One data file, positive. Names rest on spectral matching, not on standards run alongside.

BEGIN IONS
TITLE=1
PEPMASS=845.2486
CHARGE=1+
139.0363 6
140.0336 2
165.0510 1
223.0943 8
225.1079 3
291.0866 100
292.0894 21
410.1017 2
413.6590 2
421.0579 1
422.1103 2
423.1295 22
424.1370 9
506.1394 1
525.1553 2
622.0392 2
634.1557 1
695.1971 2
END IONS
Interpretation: The ion is C40H45O20+. Class: Flavonoids. Confidence 0.94. It comes off at 2.1 min.
Chance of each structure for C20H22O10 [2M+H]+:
- Oc1ccc(C2Oc3cc(OC4OCC(O)C(O)C4O)cc(O)c3CC2O)cc1O, p=0.30
- OCC1OC(Oc2cc(O)c3c(c2)OC(c2ccc(O)c(O)c2)C(O)C3)C(O)C1O, p=0.08
- none of these, p=0.62
Fragment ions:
- 291.0866 C15H15O6+
- 223.0943 C12H15O4+

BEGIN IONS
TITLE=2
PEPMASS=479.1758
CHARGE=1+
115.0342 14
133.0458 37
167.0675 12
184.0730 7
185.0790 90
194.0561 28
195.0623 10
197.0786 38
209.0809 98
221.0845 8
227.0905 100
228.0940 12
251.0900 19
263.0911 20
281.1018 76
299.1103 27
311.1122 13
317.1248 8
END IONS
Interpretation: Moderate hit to Kelampayoside A, COc1cc(OC2OC(COC3OCC(O)(CO)C3O)C(O)C(O)C2O)cc(OC)c1OC; C20H30O13 as [M+H]+. The formula is firmer than the structure. Alternative with the same formula: 2-[(3,4,5-trihydroxyoxan-2-yl)oxymethyl]-6-(3,4,5-trimethoxyphenoxy)oxane-3,4,5-triol (COc1cc(OC2OC(COC3OCC(O)C(O)C3O)C(O)C(O)C2O)cc(OC)c1OC). (Organic oxygen compounds / Organooxygen compounds). It comes off at 2.3 min.
Fragment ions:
- 311.1122 C15H19O7+ (C5H12O6 lost)
- 299.1103 C14H19O7+ (C6H12O6 lost)
- 281.1018 C14H17O6+ (C6H14O7 lost)
- 263.0911 C14H15O5+
- 251.0900 C13H15O5+
- 227.0905 C11H15O5+
- 209.0809 C11H13O4+
- 197.0786 C10H13O4+
- 185.0790 C9H13O4+

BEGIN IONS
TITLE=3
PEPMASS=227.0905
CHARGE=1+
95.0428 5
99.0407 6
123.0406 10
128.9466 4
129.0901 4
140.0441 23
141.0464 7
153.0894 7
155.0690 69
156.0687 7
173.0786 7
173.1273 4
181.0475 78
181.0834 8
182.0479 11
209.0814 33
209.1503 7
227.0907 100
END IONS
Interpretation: C11H15O5+; most likely C11H14O5 as [M+H]+. No structure assigned. Class: Organooxygen compounds. Confidence 0.96. It comes off at 2.3 min.
Chance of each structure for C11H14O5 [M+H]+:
- COc1cc(C(=O)CCO)cc(OC)c1O, p=0.33
- 3-hydroxy-1-(2-hydroxy-4,5-dimethoxyphenyl)propan-1-one, COc1cc(O)c(C(=O)CCO)cc1OC, p=0.15
- 3-hydroxy-1-(3-hydroxy-4,5-dimethoxyphenyl)propan-1-one, COc1cc(C(=O)CCO)cc(O)c1OC, p=0.06
- 3-hydroxy-1-(2-hydroxy-4,6-dimethoxyphenyl)propan-1-one, COc1cc(O)c(C(=O)CCO)c(OC)c1, p=0.03
- none of these, p=0.43
Fragment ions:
- 227.0907 precursor
- 209.0814 C11H13O4+ (H2O lost)
- 181.0834 C10H13O3+ (CH2O2 lost)
- 181.0475 C9H9O4+ (C2H6O lost)
- 173.0786 C8H13O4+ (C3H2O lost)
- 155.0690 C8H11O3+ (C3H4O2 lost)
- 153.0894 C9H13O2+ (C2H2O3 lost)
- 129.0901 C7H13O2+ (C4H2O3 lost)

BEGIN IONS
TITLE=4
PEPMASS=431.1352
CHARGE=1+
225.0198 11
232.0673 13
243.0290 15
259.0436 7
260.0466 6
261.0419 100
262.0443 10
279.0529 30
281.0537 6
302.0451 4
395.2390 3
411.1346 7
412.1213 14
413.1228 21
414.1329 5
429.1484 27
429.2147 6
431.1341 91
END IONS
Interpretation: Level 4: C18H16F2N8O3 | [M+H]+. It comes off at 2.8 min.
Fragment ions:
- 431.1341 precursor
- 413.1228 C18H15F2N8O2+ (H2O lost)
- 411.1346 C18H16FN8O3+ (HF lost)
- 232.0673 C12H8F2N3+ (C6H9N5O3 lost)

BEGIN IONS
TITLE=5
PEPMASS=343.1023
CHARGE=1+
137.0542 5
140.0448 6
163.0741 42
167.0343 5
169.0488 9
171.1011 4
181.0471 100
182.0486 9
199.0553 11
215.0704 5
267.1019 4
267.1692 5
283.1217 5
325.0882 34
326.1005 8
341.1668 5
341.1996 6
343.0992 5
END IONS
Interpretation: The ion is C15H19O9+. Confidence 0.99. It comes off at 2.8 min.
Fragment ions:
- 343.0992 precursor
- 325.0882 C15H17O8+ (H2O lost)
- 215.0704 C13H11O3+ (C2H8O6 lost)
- 181.0471 C9H9O4+ (C6H10O5 lost)
- 171.1011 C9H15O3+ (C6H4O6 lost)
- 169.0488 C8H9O4+ (C7H10O5 lost)
- 167.0343 C8H7O4+ (C7H12O5 lost)
- 163.0741 C10H11O2+ (C5H8O7 lost)

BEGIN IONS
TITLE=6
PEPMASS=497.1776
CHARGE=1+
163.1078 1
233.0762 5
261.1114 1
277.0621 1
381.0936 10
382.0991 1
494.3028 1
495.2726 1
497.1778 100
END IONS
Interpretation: C25H30NaO9+; most likely C25H30O9 as [M+Na]+. No structure assigned. Class: Benzene and substituted derivatives. Confidence 0.90. It comes off at 3.9 min.
Fragment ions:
- 497.1778 precursor
- 381.0936 C19H18NaO7+ (C6H12O2 lost)
- 233.0762 C11H14NaO4+
- 163.1078 C9H16NaO+

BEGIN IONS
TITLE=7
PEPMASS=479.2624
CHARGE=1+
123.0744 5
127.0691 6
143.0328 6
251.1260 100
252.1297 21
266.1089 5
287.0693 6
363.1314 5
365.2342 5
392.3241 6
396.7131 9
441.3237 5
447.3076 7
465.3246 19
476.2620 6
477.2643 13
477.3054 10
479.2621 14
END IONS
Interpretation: C24H40NaO8+; most likely C12H20O4 as [2M+Na]+. No structure assigned. Class: Fatty Acyls. Another ion of the same compound would help confirm this. Confidence 0.92. It comes off at 4.3 min.
Fragment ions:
- 479.2621 precursor
- 365.2342 C21H33O5+ (C3H7NaO3 lost)
- 143.0328 C6H7O4+

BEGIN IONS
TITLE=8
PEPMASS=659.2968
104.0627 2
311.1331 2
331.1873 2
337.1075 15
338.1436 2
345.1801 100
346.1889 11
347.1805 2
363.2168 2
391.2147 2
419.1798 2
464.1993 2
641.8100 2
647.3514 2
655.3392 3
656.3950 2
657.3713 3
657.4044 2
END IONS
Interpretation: No annotation. It comes off at 4.4 min.

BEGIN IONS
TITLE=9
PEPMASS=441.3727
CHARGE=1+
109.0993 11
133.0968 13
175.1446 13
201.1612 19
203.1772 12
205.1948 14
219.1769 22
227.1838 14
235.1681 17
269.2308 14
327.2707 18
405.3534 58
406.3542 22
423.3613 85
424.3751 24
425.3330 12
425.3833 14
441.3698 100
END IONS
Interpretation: The ion is C30H49O2+. Confidence 0.95. It comes off at 5.5 min.
Chance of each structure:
- rubiyunnanol B, CC(C)C1CC=C2C1(C)CCC1(C)C3C(=CCC21C)C1(C)CCC(O)C(C)(C)C1CC3O as [M+H]+, p=0.04
- soyasapogenol B, CC1(C)CC(O)C2(C)CCC3(C)C(=CCC4C5(C)CCC(O)C(C)(CO)C5CCC43C)C2C1 as [M+H-H2O]+, p=0.04
- Protopanaxatriol, CC(C)=CCCC(C)(O)C1CCC2(C)C1C(O)CC1C3(C)CCC(O)C(C)(C)C3C(O)CC12C as [M+H-2H2O]+, p=0.03
- none of these, p=0.89
Fragment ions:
- 441.3698 precursor
- 423.3613 C30H47O+ (H2O lost)
- 405.3534 C30H45+ (2 H2O lost)
- 235.1681 C15H23O2+
- 205.1948 C15H25+
- 203.1772 C15H23+
- 201.1612 C15H21+
- 109.0993 C8H13+

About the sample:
Source: Homo sapiens
MS platform: maXis
Clinical group: healthy
Material: skin
Project: DrugMetabolism
